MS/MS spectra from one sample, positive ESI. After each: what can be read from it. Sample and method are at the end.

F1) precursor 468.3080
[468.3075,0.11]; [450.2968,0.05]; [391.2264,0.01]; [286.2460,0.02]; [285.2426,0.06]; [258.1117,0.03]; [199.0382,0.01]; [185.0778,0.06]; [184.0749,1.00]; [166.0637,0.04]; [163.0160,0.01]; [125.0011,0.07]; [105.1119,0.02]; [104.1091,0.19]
Composition C22H47NO7P+; not identified further. Likely class: Glycerophospholipids. (p = 1.00). It comes off at 5.0 min.
Assigned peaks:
m/z 184.0749 C12H10NO+
m/z 285.2426 C17H33O3+
m/z 450.2968 C22H45NO6P+
m/z 468.3075 precursor

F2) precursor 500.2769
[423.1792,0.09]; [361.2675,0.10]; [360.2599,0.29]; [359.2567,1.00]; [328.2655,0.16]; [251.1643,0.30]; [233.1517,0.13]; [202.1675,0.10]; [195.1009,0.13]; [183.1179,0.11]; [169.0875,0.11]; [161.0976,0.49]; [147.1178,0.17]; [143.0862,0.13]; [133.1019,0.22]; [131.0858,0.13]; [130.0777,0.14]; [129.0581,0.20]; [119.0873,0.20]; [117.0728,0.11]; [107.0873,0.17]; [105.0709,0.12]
lysophosphatidylethanolamine; LPE 20:5; C25H42NO7P; [M+H]+. It comes off at 5.1 min.
Assigned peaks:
m/z 105.0709 C8H9+
m/z 131.0858 C10H11+
m/z 133.1019 C10H13+
m/z 143.0862 C11H11+
m/z 147.1178 C11H15+
m/z 183.1179 C14H15+
m/z 195.1009 C11H15O3+
m/z 233.1517 C15H21O2+
m/z 251.1643 C15H23O3+
m/z 359.2567 C23H35O3+

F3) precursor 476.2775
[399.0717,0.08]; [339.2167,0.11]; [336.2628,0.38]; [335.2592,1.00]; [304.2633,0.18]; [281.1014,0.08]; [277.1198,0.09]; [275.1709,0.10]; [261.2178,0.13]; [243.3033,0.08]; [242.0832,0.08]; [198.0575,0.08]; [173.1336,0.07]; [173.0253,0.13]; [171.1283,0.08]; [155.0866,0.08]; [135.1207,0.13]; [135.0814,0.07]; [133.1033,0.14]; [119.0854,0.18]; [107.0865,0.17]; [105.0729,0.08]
Level 3: LPE 18:3 | C23H42NO7P | [M+H]+. It comes off at 5.2 min.
Assigned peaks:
m/z 107.0865 C8H11+
m/z 119.0854 C9H11+
m/z 135.0814 C9H11O+
m/z 277.1198 C12H22O5P+
m/z 304.2633 C20H34NO+
m/z 335.2592 C21H35O3+

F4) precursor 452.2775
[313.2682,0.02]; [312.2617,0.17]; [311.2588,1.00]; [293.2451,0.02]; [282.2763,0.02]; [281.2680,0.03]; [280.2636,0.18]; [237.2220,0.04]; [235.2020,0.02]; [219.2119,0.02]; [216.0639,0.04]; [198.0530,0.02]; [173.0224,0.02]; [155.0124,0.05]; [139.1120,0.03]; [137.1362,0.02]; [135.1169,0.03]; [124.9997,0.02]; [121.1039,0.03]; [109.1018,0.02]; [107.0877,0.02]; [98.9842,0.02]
LPE 16:1, C21H42NO7P, [M+H]+; lysophosphatidylethanolamine by its class-specific fragments. It comes off at 5.3 min.
Assigned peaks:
m/z 237.2220 C16H29O+
m/z 280.2636 C18H34NO+
m/z 311.2588 C19H35O3+

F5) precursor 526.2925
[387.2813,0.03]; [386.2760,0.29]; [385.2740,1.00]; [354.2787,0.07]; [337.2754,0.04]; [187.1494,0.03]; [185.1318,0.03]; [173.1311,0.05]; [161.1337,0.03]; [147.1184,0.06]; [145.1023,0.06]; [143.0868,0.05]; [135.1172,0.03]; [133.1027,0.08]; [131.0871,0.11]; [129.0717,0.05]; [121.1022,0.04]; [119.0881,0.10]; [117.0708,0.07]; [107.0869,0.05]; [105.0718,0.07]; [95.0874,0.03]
[M+H]+ of LPE 22:6, C27H44NO7P (rule-based lipid annotation). It comes off at 5.6 min.
Assigned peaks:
m/z 117.0708 C9H9+
m/z 121.1022 C9H13+
m/z 173.1311 C13H17+
m/z 385.2740 C25H37O3+

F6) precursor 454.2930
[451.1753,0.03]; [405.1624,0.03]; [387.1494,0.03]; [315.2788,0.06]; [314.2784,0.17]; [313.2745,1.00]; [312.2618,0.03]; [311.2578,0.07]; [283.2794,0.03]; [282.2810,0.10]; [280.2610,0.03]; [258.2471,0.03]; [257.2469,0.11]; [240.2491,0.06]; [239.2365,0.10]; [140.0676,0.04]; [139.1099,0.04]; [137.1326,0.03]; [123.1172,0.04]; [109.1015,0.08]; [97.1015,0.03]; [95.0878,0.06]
Level 3: LPE 16:0 | C21H44NO7P | [M+H]+. The spectrum gives chain length, not branching or attachment site. It comes off at 5.7 min.
Assigned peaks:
m/z 109.1015 C8H13+
m/z 123.1172 C9H15+
m/z 239.2365 C16H31O+
m/z 257.2469 C16H33O2+
m/z 311.2578 C19H35O3+
m/z 313.2745 C19H37O3+

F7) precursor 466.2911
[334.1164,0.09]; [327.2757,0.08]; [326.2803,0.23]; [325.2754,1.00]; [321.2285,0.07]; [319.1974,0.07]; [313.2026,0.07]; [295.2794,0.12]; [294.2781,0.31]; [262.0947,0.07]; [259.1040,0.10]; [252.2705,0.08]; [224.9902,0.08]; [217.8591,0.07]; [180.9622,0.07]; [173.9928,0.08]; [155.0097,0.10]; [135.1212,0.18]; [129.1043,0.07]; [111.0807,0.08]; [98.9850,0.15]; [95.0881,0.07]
[M+H]+ of LPE 17:1, C22H44NO7P (rule-based lipid annotation). It comes off at 5.7 min.
Assigned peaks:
m/z 98.9850 H4O4P+
m/z 111.0807 C7H11O+
m/z 155.0097 C3H8O5P+
m/z 294.2781 C19H36NO+
m/z 325.2754 C20H37O3+

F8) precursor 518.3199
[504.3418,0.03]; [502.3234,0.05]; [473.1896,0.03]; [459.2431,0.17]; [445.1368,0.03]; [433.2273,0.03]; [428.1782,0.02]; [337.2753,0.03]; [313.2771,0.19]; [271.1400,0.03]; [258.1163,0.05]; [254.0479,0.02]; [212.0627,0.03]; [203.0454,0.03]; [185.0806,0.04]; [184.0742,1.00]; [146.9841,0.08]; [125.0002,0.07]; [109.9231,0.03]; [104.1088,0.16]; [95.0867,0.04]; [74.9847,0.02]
Composition C24H50NNaO7P+; not identified further. Likely class: Glycerophospholipids. (p = 1.00). It comes off at 5.8 min.
Assigned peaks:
m/z 146.9841 C4H4O4P+
m/z 459.2431 C21H41NaO7P+

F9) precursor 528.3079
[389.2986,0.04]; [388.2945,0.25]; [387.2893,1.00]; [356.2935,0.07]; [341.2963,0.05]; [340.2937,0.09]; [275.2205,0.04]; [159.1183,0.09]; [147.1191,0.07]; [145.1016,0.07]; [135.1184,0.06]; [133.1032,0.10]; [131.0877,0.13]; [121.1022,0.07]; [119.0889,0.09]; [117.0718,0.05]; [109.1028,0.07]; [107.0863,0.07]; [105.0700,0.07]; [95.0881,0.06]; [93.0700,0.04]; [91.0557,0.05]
lysophosphatidylethanolamine; LPE 22:5; C27H46NO7P; [M+H]+. It comes off at 5.8 min.
Assigned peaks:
m/z 105.0700 C8H9+
m/z 107.0863 C8H11+
m/z 121.1022 C9H13+
m/z 145.1016 C11H13+
m/z 275.2205 C15H31O4+
m/z 356.2935 C24H38NO+
m/z 387.2893 C25H39O3+

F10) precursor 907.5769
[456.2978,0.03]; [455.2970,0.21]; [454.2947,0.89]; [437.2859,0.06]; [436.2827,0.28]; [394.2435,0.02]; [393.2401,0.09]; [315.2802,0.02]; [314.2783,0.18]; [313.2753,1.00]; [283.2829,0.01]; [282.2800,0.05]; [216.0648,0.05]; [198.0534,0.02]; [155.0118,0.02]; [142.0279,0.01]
Composition C42H89N2O14P2+; not identified further. Likely class: Glycerophospholipids. (p = 1.00). It comes off at 5.8 min.
Assigned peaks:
m/z 216.0648 C12H10NO3+
m/z 282.2800 C18H36NO+

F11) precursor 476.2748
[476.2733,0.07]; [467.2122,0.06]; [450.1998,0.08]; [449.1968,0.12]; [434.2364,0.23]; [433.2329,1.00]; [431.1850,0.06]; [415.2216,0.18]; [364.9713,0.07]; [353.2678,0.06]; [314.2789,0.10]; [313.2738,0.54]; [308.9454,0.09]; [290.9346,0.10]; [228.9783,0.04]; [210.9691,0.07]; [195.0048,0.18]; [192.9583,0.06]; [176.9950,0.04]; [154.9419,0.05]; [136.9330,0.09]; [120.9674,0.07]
Level 3: C21H44NO7P | [M+Na]+ | LPE 16:0 or isomer. Branching and the place of the chain on the backbone are not determined. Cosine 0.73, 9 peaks. It comes off at 5.9 min.
Assigned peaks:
m/z 120.9674 C2H2O4P+
m/z 313.2738 C19H37O3+
m/z 415.2216 C19H37NaO6P+
m/z 433.2329 C19H39NaO7P+
m/z 476.2733 precursor

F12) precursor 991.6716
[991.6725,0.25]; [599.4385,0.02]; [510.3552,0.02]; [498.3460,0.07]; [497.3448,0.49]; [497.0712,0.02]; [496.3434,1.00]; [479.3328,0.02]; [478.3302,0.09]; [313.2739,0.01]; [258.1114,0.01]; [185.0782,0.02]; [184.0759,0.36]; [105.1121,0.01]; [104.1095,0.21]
Composition C48H101N2O14P2+; not identified further. Likely class: Glycerophospholipids. (p = 0.98). It comes off at 5.9 min.
Assigned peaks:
m/z 184.0759 C12H10NO+
m/z 991.6725 precursor

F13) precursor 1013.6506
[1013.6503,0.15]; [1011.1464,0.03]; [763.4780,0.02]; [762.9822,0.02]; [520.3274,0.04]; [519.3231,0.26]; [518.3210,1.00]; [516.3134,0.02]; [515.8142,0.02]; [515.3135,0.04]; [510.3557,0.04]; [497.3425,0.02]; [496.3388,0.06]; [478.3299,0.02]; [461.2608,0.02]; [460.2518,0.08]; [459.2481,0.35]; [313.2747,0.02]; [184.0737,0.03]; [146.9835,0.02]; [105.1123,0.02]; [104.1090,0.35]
Composition C48H100N2NaO14P2+; not identified further. Likely class: Glycerophospholipids. (p = 0.99). It comes off at 5.9 min.

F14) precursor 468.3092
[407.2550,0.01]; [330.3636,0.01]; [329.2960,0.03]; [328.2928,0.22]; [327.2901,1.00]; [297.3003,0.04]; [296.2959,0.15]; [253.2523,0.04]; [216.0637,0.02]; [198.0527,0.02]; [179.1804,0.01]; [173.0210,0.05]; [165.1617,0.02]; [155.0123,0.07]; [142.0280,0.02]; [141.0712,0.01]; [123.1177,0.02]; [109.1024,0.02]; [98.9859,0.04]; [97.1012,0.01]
Level 3: LPE 17:0 | C22H46NO7P | [M+H]+. Branching and the place of the chain on the backbone are not determined. It comes off at 6.3 min.
Assigned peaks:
m/z 173.0210 C3H10O6P+
m/z 296.2959 C19H38NO+
m/z 327.2901 C20H39O3+

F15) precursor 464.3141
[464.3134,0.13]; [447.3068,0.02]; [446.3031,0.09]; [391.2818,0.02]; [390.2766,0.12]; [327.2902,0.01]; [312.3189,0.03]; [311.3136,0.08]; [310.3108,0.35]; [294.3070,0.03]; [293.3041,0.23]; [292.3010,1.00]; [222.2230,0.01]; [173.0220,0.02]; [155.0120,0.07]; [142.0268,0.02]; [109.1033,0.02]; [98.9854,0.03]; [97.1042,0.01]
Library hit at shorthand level: LPE O-18:2 | C23H46NO6P | [M+H]+. Double-bond position and branching are not determined. Belongs to ether lysophosphatidylethanolamine. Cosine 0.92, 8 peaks. It comes off at 6.4 min.
Assigned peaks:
m/z 292.3010 C20H38N+
m/z 310.3108 C20H40NO+
m/z 390.2766 C20H41NO4P+
m/z 446.3031 C23H45NO5P+
m/z 464.3134 precursor

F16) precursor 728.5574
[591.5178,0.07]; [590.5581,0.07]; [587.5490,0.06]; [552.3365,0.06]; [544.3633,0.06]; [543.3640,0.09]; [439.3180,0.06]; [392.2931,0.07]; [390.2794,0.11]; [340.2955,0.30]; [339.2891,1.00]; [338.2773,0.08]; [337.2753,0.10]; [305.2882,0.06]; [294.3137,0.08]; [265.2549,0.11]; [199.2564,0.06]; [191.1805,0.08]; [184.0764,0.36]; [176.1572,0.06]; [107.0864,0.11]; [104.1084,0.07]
Composition C41H79NO7P+; not identified further. Likely class: Glycerophospholipids. (p = 0.97). It comes off at 7.5 min.
Assigned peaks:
m/z 107.0864 C8H11+
m/z 184.0764 C12H10NO+
m/z 191.1805 C14H23+
m/z 294.3137 C20H40N+
m/z 339.2891 C21H39O3+
m/z 390.2794 C27H36NO+
m/z 439.3180 C22H48O6P+
m/z 587.5490 C36H76O3P+

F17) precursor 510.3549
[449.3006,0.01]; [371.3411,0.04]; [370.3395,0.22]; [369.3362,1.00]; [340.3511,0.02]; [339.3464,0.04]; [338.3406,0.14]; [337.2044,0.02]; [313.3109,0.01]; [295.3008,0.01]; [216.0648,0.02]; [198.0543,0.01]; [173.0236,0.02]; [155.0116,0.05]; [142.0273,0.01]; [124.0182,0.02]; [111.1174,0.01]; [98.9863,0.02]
Level 3: LPE 20:0 | C25H52NO7P | [M+H]+. The spectrum gives chain length, not branching or attachment site. It comes off at 7.6 min.
Assigned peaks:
m/z 338.3406 C22H44NO+
m/z 369.3362 C23H45O3+

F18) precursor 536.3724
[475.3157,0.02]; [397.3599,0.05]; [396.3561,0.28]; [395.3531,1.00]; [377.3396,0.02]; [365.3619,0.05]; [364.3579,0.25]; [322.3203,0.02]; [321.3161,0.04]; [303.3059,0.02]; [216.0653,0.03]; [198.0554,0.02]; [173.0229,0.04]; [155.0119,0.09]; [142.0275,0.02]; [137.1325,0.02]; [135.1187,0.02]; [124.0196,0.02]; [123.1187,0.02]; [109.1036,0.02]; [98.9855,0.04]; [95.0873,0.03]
LPE 22:1, C27H54NO7P, [M+H]+; lysophosphatidylethanolamine by its class-specific fragments. Double-bond position and branching are not determined. It comes off at 7.8 min.
Assigned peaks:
m/z 321.3161 C22H41O+
m/z 364.3579 C24H46NO+
m/z 395.3531 C25H47O3+

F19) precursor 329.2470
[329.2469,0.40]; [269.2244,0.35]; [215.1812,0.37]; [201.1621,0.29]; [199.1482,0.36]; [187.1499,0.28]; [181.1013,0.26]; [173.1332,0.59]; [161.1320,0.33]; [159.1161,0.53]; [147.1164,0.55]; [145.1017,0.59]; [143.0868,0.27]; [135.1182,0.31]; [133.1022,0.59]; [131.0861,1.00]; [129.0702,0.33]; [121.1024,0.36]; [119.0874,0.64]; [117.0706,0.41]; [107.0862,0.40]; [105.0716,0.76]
Composition C22H33O2+; not identified further. (p = 1.00). It comes off at 8.5 min.
Assigned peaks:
m/z 107.0862 C8H11+
m/z 117.0706 C9H9+
m/z 129.0702 C10H9+
m/z 131.0861 C10H11+
m/z 133.1022 C10H13+
m/z 145.1017 C11H13+
m/z 147.1164 C11H15+
m/z 159.1161 C12H15+
m/z 161.1320 C12H17+
m/z 173.1332 C13H17+
m/z 199.1482 C15H19+
m/z 201.1621 C15H21+
m/z 269.2244 C20H29+
m/z 329.2469 precursor

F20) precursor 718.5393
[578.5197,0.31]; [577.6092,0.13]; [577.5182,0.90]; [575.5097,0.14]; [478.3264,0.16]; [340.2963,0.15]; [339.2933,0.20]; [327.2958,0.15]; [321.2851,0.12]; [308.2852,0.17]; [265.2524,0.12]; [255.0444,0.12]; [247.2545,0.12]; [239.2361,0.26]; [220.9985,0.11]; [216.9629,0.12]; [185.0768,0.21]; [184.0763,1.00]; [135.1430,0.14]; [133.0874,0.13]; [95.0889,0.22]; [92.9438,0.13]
Composition C39H77NO8P+; not identified further. Likely class: Glycerophospholipids. (p = 1.00). It comes off at 8.9 min.
Assigned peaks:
m/z 184.0763 C12H10NO+
m/z 220.9985 C10H6O4P+
m/z 239.2361 C16H31O+
m/z 265.2524 C18H33O+
m/z 478.3264 C24H49NO6P+
m/z 577.5182 C37H69O4+

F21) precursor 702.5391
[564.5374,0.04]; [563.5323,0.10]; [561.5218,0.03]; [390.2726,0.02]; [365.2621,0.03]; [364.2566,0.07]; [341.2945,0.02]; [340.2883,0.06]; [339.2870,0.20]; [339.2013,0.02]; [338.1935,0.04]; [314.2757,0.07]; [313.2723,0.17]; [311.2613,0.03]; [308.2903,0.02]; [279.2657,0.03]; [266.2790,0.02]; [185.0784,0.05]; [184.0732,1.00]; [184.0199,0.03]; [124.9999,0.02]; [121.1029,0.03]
Composition C39H77NO7P+; not identified further. Likely class: Glycerophospholipids. (p = 1.00). It comes off at 10.2 min.
Assigned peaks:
m/z 184.0732 C5H15NO4P+
m/z 313.2723 C19H37O3+
m/z 339.2870 C21H39O3+

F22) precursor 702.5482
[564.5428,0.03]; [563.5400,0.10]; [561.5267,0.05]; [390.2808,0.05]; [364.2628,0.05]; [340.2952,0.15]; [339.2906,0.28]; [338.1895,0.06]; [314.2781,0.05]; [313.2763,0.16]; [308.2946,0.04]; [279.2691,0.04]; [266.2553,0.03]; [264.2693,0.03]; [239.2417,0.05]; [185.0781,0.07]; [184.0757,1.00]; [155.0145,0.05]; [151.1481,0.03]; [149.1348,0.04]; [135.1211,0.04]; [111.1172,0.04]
Composition C39H77NO7P+; not identified further. Likely class: Glycerophospholipids. (p = 1.00). It comes off at 10.2 min.
Assigned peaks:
m/z 184.0757 C12H10NO+
m/z 279.2691 C19H35O+
m/z 561.5267 C37H69O3+
m/z 563.5400 C37H71O3+

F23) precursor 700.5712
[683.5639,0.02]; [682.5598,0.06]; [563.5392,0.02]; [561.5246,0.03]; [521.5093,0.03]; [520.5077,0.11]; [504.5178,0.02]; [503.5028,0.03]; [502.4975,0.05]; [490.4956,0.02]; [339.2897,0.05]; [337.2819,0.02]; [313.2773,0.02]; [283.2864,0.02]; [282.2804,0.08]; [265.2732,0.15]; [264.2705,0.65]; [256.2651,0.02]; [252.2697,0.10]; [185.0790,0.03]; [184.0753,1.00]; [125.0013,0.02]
Fragments are those of a hexosylceramide. Mass fits HexCer 18:1;O2/16:0, C40H77NO8, as [M+H]+. It comes off at 11.5 min.
Assigned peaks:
m/z 252.2697 C17H34N+
m/z 282.2804 C18H36NO+
m/z 339.2897 C21H39O3+
m/z 502.4975 C34H64NO+
m/z 520.5077 C34H66NO2+
m/z 682.5598 C40H76NO7+

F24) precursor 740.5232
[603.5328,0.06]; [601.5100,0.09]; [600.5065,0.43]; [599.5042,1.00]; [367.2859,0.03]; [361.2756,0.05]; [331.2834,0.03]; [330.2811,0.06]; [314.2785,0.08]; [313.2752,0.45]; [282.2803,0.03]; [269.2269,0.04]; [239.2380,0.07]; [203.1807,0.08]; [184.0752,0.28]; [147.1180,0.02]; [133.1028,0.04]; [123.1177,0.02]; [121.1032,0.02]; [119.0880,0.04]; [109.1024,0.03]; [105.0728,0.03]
Composition C41H75NO8P+; not identified further. Likely class: Glycerophospholipids. (p = 1.00). It comes off at 12.1 min.
Assigned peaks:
m/z 184.0752 C12H10NO+
m/z 239.2380 C16H31O+
m/z 269.2269 C20H29+
m/z 330.2811 C22H36NO+
m/z 599.5042 C39H67O4+
m/z 603.5328 C39H71O4+

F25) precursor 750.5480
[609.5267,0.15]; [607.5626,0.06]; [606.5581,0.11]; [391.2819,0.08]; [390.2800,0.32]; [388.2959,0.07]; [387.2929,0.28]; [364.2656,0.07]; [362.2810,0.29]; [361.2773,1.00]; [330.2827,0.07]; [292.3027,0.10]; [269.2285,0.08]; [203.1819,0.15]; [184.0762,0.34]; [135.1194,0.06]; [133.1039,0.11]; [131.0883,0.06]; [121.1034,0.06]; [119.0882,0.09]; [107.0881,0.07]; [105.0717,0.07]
Composition C43H77NO7P+; not identified further. Likely class: Glycerophospholipids. (p = 1.00). It comes off at 12.5 min.
Assigned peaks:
m/z 184.0762 C12H10NO+
m/z 390.2800 C27H36NO+
m/z 606.5581 C42H72NO+
m/z 607.5626 C39H75O4+
m/z 609.5267 C41H69O3+

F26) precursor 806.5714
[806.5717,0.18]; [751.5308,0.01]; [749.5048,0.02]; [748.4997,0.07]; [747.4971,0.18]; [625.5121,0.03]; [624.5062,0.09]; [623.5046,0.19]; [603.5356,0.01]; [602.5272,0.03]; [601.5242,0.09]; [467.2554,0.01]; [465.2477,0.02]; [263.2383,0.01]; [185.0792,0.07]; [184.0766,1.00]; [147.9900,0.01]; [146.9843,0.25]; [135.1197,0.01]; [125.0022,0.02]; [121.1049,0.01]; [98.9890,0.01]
Ion C46H81NO8P+, likely [M+H]+ of C46H80NO8P; structure open. Likely class: Glycerophospholipids. (p = 0.95). It comes off at 12.5 min.
Assigned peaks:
m/z 146.9843 C4H4O4P+
m/z 184.0766 C12H10NO+
m/z 747.4971 C43H72O8P+
m/z 806.5717 precursor

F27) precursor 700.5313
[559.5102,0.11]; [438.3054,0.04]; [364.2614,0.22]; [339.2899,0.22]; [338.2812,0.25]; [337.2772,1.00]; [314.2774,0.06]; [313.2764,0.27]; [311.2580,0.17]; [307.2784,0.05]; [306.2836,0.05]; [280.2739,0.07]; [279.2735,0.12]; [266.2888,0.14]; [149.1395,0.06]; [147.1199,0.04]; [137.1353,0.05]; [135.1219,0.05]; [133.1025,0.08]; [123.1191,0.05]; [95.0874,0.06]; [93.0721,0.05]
Ion C39H75NO7P+, likely [M+H]+ of C39H74NO7P; structure open. Likely class: Glycerophospholipids. (p = 0.93). It comes off at 12.5 min.
Assigned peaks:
m/z 311.2580 C19H35O3+
m/z 339.2899 C21H39O3+
m/z 559.5102 C37H67O3+

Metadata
Organism: Homo sapiens
Acquired on: maXis
Study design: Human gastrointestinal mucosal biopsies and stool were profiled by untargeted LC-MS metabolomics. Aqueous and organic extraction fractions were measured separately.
Method: organic extract, maXis
Material: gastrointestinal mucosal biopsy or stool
Project: Human dataset
Tags: Human, Gastrointestinal tract
MassIVE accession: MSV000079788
